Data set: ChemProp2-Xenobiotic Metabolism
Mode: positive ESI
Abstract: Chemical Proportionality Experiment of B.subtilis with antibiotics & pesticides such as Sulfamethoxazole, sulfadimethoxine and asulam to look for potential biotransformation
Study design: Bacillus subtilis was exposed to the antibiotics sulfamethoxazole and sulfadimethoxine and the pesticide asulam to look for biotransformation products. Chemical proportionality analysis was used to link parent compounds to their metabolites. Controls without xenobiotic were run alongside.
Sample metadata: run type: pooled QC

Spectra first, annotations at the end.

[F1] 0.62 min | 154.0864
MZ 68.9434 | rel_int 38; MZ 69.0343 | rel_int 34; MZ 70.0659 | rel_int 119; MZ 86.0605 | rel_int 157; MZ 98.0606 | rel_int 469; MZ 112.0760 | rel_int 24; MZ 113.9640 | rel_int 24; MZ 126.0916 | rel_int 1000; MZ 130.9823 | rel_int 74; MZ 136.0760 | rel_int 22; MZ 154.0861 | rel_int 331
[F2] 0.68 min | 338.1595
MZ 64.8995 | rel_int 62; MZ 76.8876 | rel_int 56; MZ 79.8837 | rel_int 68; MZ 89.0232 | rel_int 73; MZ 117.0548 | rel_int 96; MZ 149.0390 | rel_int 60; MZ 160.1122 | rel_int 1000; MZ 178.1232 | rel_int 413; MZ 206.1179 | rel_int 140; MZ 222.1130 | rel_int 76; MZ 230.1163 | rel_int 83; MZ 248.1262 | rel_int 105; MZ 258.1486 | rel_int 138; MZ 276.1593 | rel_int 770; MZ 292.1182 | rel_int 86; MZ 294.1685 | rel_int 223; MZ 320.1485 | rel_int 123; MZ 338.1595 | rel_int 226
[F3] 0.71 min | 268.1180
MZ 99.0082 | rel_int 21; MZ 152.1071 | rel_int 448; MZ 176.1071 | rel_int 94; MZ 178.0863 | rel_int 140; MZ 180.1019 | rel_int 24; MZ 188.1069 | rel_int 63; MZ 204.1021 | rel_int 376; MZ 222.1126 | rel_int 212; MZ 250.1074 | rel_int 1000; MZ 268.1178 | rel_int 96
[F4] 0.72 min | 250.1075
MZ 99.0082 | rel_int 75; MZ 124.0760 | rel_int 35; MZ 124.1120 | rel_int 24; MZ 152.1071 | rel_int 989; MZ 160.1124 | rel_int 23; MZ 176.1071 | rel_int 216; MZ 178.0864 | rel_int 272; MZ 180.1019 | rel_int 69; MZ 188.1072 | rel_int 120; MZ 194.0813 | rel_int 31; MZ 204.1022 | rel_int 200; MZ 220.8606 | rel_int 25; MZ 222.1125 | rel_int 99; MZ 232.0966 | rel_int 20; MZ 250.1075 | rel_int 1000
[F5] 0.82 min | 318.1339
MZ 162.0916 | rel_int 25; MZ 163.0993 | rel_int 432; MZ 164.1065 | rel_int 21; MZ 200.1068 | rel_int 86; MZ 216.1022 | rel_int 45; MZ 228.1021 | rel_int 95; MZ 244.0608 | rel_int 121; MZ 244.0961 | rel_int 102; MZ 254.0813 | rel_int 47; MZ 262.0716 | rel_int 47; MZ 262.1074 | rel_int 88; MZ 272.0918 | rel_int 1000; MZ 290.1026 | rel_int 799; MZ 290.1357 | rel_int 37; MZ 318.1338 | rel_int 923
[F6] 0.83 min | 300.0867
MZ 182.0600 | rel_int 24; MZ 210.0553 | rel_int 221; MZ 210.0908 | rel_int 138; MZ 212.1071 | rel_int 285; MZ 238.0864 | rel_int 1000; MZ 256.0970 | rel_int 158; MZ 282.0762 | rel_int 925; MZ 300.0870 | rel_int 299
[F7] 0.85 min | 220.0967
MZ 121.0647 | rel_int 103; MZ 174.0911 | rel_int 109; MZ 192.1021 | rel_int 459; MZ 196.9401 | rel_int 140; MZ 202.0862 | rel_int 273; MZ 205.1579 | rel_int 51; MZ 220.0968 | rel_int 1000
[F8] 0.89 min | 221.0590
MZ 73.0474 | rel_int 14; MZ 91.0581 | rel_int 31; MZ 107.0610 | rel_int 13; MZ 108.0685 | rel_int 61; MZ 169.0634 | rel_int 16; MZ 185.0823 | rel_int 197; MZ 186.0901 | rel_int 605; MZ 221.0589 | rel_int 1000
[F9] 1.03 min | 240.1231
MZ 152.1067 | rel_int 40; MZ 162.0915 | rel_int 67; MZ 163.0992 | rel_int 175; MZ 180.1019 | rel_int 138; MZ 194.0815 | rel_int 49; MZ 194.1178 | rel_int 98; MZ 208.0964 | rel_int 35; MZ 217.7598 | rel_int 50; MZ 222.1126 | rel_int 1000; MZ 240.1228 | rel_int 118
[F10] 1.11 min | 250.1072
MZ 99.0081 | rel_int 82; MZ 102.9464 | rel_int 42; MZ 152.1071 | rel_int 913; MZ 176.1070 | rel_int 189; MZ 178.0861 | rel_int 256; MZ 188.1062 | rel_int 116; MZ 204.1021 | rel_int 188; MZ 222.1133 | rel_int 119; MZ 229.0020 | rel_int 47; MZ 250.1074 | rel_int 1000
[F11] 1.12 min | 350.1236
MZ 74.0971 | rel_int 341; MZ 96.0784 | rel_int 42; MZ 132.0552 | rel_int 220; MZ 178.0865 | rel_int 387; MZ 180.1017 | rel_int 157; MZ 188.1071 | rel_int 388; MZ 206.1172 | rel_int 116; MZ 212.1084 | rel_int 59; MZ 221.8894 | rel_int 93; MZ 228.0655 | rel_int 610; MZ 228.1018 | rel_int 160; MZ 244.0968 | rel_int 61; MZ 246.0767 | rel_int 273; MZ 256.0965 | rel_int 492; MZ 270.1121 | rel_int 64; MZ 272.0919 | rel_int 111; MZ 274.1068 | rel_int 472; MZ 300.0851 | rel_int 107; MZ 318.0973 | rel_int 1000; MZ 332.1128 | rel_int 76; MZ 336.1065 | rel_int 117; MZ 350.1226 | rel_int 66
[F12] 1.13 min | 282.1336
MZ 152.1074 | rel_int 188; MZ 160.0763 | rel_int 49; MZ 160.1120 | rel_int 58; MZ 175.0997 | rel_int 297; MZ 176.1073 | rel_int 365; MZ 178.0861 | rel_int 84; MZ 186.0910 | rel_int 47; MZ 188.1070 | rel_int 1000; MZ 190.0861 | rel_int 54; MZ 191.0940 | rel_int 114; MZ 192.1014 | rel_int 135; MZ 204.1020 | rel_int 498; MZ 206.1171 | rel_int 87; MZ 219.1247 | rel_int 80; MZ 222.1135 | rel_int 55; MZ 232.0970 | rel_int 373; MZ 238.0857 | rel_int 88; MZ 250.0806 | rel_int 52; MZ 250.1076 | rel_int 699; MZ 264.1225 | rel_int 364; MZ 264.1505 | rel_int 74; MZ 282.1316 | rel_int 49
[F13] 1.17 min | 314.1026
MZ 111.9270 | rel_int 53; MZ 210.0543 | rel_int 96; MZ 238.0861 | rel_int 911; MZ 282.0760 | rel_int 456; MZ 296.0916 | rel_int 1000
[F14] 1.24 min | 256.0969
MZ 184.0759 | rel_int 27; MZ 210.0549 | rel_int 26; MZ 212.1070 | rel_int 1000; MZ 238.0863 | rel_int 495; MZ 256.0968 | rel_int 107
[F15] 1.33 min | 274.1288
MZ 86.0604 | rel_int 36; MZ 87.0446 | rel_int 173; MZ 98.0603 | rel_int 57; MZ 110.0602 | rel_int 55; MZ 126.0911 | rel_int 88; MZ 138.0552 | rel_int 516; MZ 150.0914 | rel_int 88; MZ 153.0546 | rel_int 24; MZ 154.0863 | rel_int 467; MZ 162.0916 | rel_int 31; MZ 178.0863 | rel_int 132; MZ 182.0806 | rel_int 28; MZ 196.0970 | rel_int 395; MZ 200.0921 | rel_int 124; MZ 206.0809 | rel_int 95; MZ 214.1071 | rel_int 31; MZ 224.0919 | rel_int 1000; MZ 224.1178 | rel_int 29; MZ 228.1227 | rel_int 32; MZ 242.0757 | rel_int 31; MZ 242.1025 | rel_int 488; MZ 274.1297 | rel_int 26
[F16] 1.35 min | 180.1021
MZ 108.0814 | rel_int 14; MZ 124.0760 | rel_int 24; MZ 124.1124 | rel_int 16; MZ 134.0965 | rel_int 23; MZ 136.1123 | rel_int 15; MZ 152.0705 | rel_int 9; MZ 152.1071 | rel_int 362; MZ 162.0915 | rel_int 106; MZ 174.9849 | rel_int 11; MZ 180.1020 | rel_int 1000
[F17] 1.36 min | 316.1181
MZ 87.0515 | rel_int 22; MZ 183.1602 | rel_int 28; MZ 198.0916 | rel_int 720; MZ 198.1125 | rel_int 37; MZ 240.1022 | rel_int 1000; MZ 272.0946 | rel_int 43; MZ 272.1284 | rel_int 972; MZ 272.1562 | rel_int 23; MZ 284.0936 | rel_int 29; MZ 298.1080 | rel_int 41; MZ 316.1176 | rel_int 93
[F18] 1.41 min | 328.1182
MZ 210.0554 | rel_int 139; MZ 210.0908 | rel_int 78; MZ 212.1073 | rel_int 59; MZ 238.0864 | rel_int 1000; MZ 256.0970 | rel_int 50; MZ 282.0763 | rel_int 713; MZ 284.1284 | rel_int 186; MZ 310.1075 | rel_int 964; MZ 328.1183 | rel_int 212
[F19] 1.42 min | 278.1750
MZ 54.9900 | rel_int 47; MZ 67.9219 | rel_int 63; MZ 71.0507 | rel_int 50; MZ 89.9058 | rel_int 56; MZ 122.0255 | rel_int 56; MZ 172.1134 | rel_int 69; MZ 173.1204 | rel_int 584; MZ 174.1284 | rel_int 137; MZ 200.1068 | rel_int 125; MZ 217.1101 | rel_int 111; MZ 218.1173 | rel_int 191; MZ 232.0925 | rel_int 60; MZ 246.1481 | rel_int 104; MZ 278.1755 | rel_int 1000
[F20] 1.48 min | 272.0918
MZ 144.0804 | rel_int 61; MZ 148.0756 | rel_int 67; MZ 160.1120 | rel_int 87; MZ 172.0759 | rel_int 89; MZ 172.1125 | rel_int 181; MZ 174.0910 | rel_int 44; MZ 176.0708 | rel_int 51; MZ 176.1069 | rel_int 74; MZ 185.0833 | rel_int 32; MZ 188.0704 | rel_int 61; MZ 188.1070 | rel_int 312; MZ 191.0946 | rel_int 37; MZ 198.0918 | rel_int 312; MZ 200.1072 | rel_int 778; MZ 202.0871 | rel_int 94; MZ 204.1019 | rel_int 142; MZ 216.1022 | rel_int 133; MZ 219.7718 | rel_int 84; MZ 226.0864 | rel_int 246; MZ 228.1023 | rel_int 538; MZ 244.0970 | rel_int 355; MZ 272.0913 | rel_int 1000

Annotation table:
F1 (154.0864): Composition C8H12NO2+; not identified further.
Peak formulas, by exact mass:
- 70.0659 C4H8N+ (C4H4O2 lost)
- 86.0605 C4H8NO+ (C4H4O lost)
- 98.0606 C5H8NO+ (C3H4O lost)
- 126.0916 C7H12NO+ (CO lost)
- 154.0861 C8H12NO2+ (precursor)
F2 (338.1595): Likely formula C17H23NO6 ([M+H]+, ion C17H24NO6+). Confidence 0.71.
Peak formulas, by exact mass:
- 89.0232 C3H5O3+
- 117.0548 C5H9O3+
- 160.1122 C11H14N+
- 178.1232 C11H16NO+
- 206.1179 C12H16NO2+
- 222.1130 C12H16NO3+
- 258.1486 C16H20NO2+ (CH4O4 lost)
- 276.1593 C16H22NO3+ (CH2O3 lost)
- 292.1182 C15H18NO5+ (C2H6O lost)
- 338.1595 C17H24NO6+ (precursor)
F3 (268.1180): Likely formula C13H17NO5 ([M+H]+, ion C13H18NO5+).
Peak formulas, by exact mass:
- 152.1071 C9H14NO+
- 176.1071 C11H14NO+ (C2H4O4 lost)
- 178.0863 C10H12NO2+ (C3H6O3 lost)
- 188.1069 C12H14NO+ (CH4O4 lost)
- 204.1021 C12H14NO2+ (CH2O2 + H2O lost)
- 222.1126 C12H16NO3+ (CH2O2 lost)
- 250.1074 C13H16NO4+ (H2O lost)
- 268.1178 C13H18NO5+ (precursor)
F4 (250.1075): Composition C13H16NO4+; not identified further. Confidence 0.99. Possibly an in-source product of F3.
Peak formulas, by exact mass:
- 99.0082 C4H3O3+
- 152.1071 C9H14NO+ (C4H2O3 lost)
- 176.1071 C11H14NO+ (C2H2O3 lost)
- 178.0864 C10H12NO2+ (C3H4O2 lost)
- 180.1019 C10H14NO2+ (C3H2O2 lost)
- 188.1072 C12H14NO+ (CH2O3 lost)
- 204.1022 C12H14NO2+ (CH2O2 lost)
- 222.1125 C12H16NO3+ (CO lost)
- 250.1075 C13H16NO4+ (precursor)
F5 (318.1339): Likely formula C17H19NO5 ([M+H]+, ion C17H20NO5+).
Peak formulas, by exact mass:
- 163.0993 C10H13NO+•
- 200.1068 C13H14NO+
- 216.1022 C13H14NO2+
- 228.1021 C14H14NO2+ (C3H6O3 lost)
- 244.0608 C13H10NO4+ (C4H10O lost)
- 254.0813 C15H12NO3+ (C2H8O2 lost)
- 262.0716 C13H12NO5+ (C4H8 lost)
- 262.1074 C14H16NO4+ (C3H4O lost)
- 272.0918 C15H14NO4+ (C2H6O lost)
- 290.1026 C15H16NO5+ (C2H4 lost)
- 318.1338 C17H20NO5+ (precursor)
F6 (300.0867): Likely formula C16H13NO5 ([M+H]+, ion C16H14NO5+). Confidence 0.91.
Peak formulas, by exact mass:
- 210.0553 C13H8NO2+ (C3H6O3 lost)
- 210.0908 C14H12NO+ (C2H2O4 lost)
- 212.1071 C14H14NO+ (C2O4 lost)
- 238.0864 C15H12NO2+ (CH2O3 lost)
- 256.0970 C15H14NO3+ (CO2 lost)
- 282.0762 C16H12NO4+ (H2O lost)
- 300.0870 C16H14NO5+ (precursor)
F7 (220.0967): Composition C12H14NO3+; not identified further. Confidence 0.97.
Peak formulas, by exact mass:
- 121.0647 C8H9O+ (C4H5NO2 lost)
- 174.0911 C11H12NO+ (CH2O2 lost)
- 192.1021 C11H14NO2+ (CO lost)
- 202.0862 C12H12NO2+ (H2O lost)
- 220.0968 C12H14NO3+ (precursor)
F8 (221.0590): Likely formula C10H9ClN4 ([M+H]+, ion C10H10ClN4+).
Chance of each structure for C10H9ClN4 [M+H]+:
- 4-N-(6-chloropyridazin-3-yl)benzene-1,4-diamine, Nc1ccc(Nc2ccc(Cl)nn2)cc1 15%
- 4-N-(5-chloropyrimidin-2-yl)benzene-1,4-diamine, Nc1ccc(Nc2ncc(Cl)cn2)cc1 4%
- Nc1ccc(Nc2nccc(Cl)n2)cc1 (in silico) 3%
- something else 78%
Peak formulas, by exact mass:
- 108.0685 C6H8N2+•
- 185.0823 C10H9N4+ (HCl lost)
- 186.0901 C10H10N4+•
- 221.0589 C10H10ClN4+ (precursor)
F9 (240.1231): Likely formula C12H17NO4 ([M+H]+, ion C12H18NO4+). Confidence 0.91.
Peak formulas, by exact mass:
- 162.0915 C10H12NO+ (C2H6O3 lost)
- 163.0992 C10H13NO+•
- 180.1019 C10H14NO2+ (C2H4O2 lost)
- 194.0815 C10H12NO3+ (C2H6O lost)
- 194.1178 C11H16NO2+ (CH2O2 lost)
- 222.1126 C12H16NO3+ (H2O lost)
- 240.1228 C12H18NO4+ (precursor)
F10 (250.1072): Composition C13H16NO4+; not identified further. Confidence 0.99.
Peak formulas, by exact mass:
- 99.0081 C4H3O3+
- 152.1071 C9H14NO+ (C4H2O3 lost)
- 176.1070 C11H14NO+ (C2H2O3 lost)
- 178.0861 C10H12NO2+ (C3H4O2 lost)
- 204.1021 C12H14NO2+ (CH2O2 lost)
- 222.1133 C12H16NO3+ (CO lost)
- 250.1074 C13H16NO4+ (precursor)
F11 (350.1236): Likely formula C17H19NO7 ([M+H]+, ion C17H20NO7+). Confidence 0.91.
Peak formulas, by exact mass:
- 74.0971 C4H12N+
- 178.0865 C10H12NO2+
- 180.1017 C10H14NO2+
- 188.1071 C12H14NO+
- 206.1172 C12H16NO2+
- 212.1084 C14H14NO+
- 228.0655 C13H10NO3+
- 228.1018 C14H14NO2+
- 244.0968 C14H14NO3+
- 246.0767 C13H12NO4+
- 256.0965 C15H14NO3+ (C2H6O4 lost)
- 270.1121 C16H16NO3+ (CH4O4 lost)
- 272.0919 C15H14NO4+ (C2H6O3 lost)
- 318.0973 C16H16NO6+ (CH4O lost)
- 332.1128 C17H18NO6+ (H2O lost)
- 350.1226 C17H20NO7+ (precursor)
F12 (282.1336): Likely formula C14H19NO5 ([M+H]+, ion C14H20NO5+). Confidence 0.96.
Peak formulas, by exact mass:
- 152.1074 C9H14NO+
- 160.0763 C10H10NO+
- 160.1120 C11H14N+
- 175.0997 C11H13NO+•
- 176.1073 C11H14NO+
- 178.0861 C10H12NO2+
- 186.0910 C12H12NO+ (C2H8O4 lost)
- 188.1070 C12H14NO+ (C2H6O4 lost)
- 190.0861 C11H12NO2+ (C3H8O3 lost)
- 191.0940 C11H13NO2+•
- 192.1014 C11H14NO2+ (C3H6O3 lost)
- 204.1020 C12H14NO2+ (C2H6O3 lost)
- 206.1171 C12H16NO2+ (C2H4O3 lost)
- 222.1135 C12H16NO3+ (C2H4O2 lost)
- 232.0970 C13H14NO3+ (CH6O2 lost)
- 250.1076 C13H16NO4+ (CH4O lost)
- 282.1316 C14H20NO5+ (precursor)
F13 (314.1026): Likely formula C17H15NO5 ([M+H]+, ion C17H16NO5+).
Peak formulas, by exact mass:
- 238.0861 C15H12NO2+ (C2H4O3 lost)
- 282.0760 C16H12NO4+ (CH4O lost)
- 296.0916 C17H14NO4+ (H2O lost)
F14 (256.0969): Likely formula C15H13NO3 ([M+H]+, ion C15H14NO3+).
Peak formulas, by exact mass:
- 212.1070 C14H14NO+ (CO2 lost)
- 238.0863 C15H12NO2+ (H2O lost)
- 256.0968 C15H14NO3+ (precursor)
F15 (274.1288): Likely formula C12H19NO6 ([M+H]+, ion C12H20NO6+). Class: Carboxylic acids and derivatives. Confidence 0.86.
Peak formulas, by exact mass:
- 87.0446 C4H7O2+
- 98.0603 C5H8NO+
- 110.0602 C6H8NO+
- 126.0911 C7H12NO+
- 138.0552 C7H8NO2+
- 150.0914 C9H12NO+
- 154.0863 C8H12NO2+
- 178.0863 C10H12NO2+ (C2H8O4 lost)
- 196.0970 C10H14NO3+ (C2H6O3 lost)
- 200.0921 C9H14NO4+ (C3H6O2 lost)
- 206.0809 C11H12NO3+ (CH8O3 lost)
- 224.0919 C11H14NO4+ (CH6O2 lost)
- 242.1025 C11H16NO5+ (CH4O lost)
- 274.1297 C12H20NO6+ (precursor)
F16 (180.1021): Composition C10H14NO2+; not identified further.
Peak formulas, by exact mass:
- 124.0760 C7H10NO+ (C3H4O lost)
- 124.1124 C8H14N+ (C2O2 lost)
- 134.0965 C9H12N+ (CH2O2 lost)
- 136.1123 C9H14N+ (CO2 lost)
- 152.1071 C9H14NO+ (CO lost)
- 162.0915 C10H12NO+ (H2O lost)
- 180.1020 C10H14NO2+ (precursor)
F17 (316.1181): Best ion formula, uncertain: C17H18NO5+.
Peak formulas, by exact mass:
- 198.0916 C13H12NO+
- 240.1022 C15H14NO2+ (C2H4O3 lost)
- 272.1284 C16H18NO3+ (CO2 lost)
- 298.1080 C17H16NO4+ (H2O lost)
- 316.1176 C17H18NO5+ (precursor)
F18 (328.1182): Likely formula C18H17NO5 ([M+H]+, ion C18H18NO5+). Confidence 0.98.
Peak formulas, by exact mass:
- 210.0554 C13H8NO2+
- 212.1073 C14H14NO+
- 238.0864 C15H12NO2+ (C3H6O3 lost)
- 256.0970 C15H14NO3+ (C3H4O2 lost)
- 282.0763 C16H12NO4+ (C2H6O lost)
- 284.1284 C17H18NO3+ (CO2 lost)
- 310.1075 C18H16NO4+ (H2O lost)
- 328.1183 C18H18NO5+ (precursor)
F19 (278.1750): Composition C16H24NO3+; not identified further. Confidence 0.95.
Peak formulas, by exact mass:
- 172.1134 C12H14N+
- 173.1204 C12H15N+•
- 174.1284 C12H16N+
- 200.1068 C13H14NO+ (C3H10O2 lost)
- 217.1101 C13H15NO2+•
- 218.1173 C13H16NO2+ (C3H8O lost)
- 278.1755 C16H24NO3+ (precursor)
F20 (272.0918): Composition C15H14NO4+; not identified further. Confidence 0.99.
Peak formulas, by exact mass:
- 144.0804 C10H10N+
- 148.0756 C9H10NO+
- 172.0759 C11H10NO+
- 172.1125 C12H14N+ (C3O4 lost)
- 174.0910 C11H12NO+ (C4H2O3 lost)
- 176.0708 C10H10NO2+ (C5H4O2 lost)
- 188.0704 C11H10NO2+ (C4H4O2 lost)
- 188.1070 C12H14NO+ (C3O3 lost)
- 198.0918 C13H12NO+ (C2H2O3 lost)
- 200.1072 C13H14NO+ (C2O3 lost)
- 202.0871 C12H12NO2+ (C3H2O2 lost)
- 216.1022 C13H14NO2+ (C2O2 lost)
- 226.0864 C14H12NO2+ (CH2O2 lost)
- 228.1023 C14H14NO2+ (CO2 lost)
- 244.0970 C14H14NO3+ (CO lost)
- 272.0913 C15H14NO4+ (precursor)
